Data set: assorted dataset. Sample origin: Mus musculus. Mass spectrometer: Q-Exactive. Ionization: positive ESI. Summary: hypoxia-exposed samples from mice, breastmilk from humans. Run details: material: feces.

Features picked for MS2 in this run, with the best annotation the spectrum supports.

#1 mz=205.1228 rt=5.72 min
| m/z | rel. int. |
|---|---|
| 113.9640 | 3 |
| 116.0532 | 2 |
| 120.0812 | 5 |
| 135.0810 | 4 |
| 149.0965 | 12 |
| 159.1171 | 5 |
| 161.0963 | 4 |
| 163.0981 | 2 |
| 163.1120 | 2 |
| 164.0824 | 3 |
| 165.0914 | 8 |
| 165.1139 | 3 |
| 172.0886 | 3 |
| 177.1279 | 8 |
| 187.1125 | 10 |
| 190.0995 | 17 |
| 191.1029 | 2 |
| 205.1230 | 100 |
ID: Fragments: 187.1125 C13H15O+, 165.0914 C10H13O2+, 149.0965 C10H13O+. The ion is best explained as C13H17O2+.

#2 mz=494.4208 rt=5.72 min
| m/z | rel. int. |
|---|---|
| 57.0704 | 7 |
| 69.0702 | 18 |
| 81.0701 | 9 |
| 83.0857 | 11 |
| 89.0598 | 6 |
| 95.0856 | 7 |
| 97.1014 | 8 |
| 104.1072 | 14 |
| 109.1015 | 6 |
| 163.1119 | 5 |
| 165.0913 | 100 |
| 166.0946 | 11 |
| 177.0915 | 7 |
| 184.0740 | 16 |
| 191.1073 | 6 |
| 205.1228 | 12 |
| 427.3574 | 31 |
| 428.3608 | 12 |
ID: Assigned ions: 427.3574 C29H47O2+, 205.1228 C13H17O2+, 165.0913 C10H13O2+, 83.0857 C6H11+, 81.0701 C6H9+, 69.0702 C5H9+. Ion C30H56NO4+, likely [M+NH4]+ of C30H52O4; structure open. Class: Prenol lipids.

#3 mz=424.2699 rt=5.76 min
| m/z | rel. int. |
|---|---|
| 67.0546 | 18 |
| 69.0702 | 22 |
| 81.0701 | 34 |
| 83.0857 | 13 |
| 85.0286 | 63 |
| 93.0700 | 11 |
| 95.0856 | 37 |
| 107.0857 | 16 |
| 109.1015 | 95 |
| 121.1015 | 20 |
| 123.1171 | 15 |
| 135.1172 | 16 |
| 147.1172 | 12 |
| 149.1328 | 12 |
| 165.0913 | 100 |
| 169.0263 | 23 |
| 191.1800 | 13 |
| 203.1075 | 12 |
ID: Assigned ions: 165.0913 C10H13O2+, 109.1015 C8H13+, 95.0856 C7H11+, 85.0286 C4H5O2+. Level 3: CAR 16:4;O2 | C23H37NO6 | [M+H]+. The places of the oxygens and of any double bond are not determined.

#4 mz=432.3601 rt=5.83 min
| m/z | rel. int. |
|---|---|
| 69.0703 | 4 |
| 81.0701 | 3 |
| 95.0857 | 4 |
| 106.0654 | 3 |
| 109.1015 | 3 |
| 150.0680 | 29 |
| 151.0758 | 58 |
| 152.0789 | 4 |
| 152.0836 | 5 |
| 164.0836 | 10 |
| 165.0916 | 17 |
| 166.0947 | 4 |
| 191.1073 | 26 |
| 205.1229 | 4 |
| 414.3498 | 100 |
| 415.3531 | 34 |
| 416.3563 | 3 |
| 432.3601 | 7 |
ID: Unknown.

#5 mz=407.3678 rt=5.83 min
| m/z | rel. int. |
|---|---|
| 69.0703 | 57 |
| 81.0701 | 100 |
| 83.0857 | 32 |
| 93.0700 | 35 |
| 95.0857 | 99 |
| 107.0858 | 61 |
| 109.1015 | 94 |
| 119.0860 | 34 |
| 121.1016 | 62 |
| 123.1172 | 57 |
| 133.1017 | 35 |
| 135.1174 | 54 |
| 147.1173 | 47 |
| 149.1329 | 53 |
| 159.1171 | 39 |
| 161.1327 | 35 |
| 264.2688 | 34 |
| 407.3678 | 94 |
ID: Fragments: 121.1016 C9H13+, 109.1015 C8H13+, 95.0857 C7H11+, 81.0701 C6H9+. The ion is C30H47+.

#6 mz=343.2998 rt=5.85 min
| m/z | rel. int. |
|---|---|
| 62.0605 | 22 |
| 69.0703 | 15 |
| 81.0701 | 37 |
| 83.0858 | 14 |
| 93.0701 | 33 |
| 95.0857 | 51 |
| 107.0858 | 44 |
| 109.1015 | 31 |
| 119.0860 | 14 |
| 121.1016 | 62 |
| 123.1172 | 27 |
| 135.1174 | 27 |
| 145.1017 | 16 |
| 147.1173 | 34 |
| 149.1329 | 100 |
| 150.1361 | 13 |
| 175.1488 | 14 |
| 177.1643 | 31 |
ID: The ion is C24H39O+.

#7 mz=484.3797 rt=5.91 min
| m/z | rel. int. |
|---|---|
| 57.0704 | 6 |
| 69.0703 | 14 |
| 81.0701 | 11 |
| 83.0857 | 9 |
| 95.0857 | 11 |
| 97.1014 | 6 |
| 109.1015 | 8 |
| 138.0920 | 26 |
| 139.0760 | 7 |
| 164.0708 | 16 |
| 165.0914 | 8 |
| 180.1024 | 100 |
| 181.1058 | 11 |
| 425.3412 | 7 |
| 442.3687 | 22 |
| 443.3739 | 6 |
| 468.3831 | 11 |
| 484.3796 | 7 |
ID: Main product ions: 180.1024 C10H14NO2+, 138.0920 C8H12NO+. Formula only (level 4): ion C31H50NO3+; adduct uncertain.

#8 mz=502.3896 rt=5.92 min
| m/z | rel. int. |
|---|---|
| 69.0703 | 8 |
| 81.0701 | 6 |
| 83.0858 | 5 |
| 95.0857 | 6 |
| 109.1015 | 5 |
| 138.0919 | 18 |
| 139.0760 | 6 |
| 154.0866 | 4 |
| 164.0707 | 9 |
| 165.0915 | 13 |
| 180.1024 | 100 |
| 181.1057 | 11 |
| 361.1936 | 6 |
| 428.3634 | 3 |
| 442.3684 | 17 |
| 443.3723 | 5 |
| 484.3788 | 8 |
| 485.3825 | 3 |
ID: Fragments: 442.3684 C29H48NO2+, 180.1024 C10H14NO2+, 165.0915 C10H13O2+, 138.0919 C8H12NO+. Best ion formula, uncertain: C31H52NO4+.

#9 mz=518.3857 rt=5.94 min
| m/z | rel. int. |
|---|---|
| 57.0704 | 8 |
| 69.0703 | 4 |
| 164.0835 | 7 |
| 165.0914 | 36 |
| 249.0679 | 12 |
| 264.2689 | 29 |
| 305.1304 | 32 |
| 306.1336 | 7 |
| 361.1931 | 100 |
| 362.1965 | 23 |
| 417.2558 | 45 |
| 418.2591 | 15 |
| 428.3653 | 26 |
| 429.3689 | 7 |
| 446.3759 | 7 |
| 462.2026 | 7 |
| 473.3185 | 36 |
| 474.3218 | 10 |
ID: Unknown.

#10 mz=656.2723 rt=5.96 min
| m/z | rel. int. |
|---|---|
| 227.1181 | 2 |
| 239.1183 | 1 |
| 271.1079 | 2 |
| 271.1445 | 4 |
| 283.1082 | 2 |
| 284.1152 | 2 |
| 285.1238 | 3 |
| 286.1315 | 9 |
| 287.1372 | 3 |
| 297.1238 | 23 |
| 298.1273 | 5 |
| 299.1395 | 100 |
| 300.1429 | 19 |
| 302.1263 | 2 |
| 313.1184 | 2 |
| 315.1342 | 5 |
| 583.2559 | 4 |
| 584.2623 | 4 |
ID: No confident match or formula.

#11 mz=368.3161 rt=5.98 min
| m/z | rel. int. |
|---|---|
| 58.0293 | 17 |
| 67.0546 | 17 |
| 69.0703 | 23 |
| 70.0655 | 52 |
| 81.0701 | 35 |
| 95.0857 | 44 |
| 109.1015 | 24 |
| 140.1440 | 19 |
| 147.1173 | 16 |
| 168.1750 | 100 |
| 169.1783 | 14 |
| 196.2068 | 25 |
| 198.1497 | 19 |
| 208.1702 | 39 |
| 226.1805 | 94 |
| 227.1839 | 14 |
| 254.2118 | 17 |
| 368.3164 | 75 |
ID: Main product ions: 226.1805 C13H24NO2+, 208.1702 C13H22NO+, 168.1750 C11H22N+, 95.0857 C7H11+, 81.0701 C6H9+, 70.0655 C4H8N+. Best ion formula, uncertain: C22H42NO3+.

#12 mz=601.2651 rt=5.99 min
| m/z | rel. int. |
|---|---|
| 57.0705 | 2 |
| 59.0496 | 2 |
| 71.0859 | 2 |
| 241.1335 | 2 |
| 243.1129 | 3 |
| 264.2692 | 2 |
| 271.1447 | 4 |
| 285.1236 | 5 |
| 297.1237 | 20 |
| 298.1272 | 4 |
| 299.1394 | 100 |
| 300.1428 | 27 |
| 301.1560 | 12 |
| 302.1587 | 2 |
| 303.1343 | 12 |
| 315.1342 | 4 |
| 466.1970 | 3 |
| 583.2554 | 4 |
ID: Fragments: 303.1343 C16H19N2O4+, 301.1560 C17H21N2O3+, 299.1394 C17H19N2O3+, 297.1237 C17H17N2O3+. Ion C33H37N4O7+, likely [M+H]+ of C33H36N4O7; structure open. Class: Tetrapyrroles and derivatives.
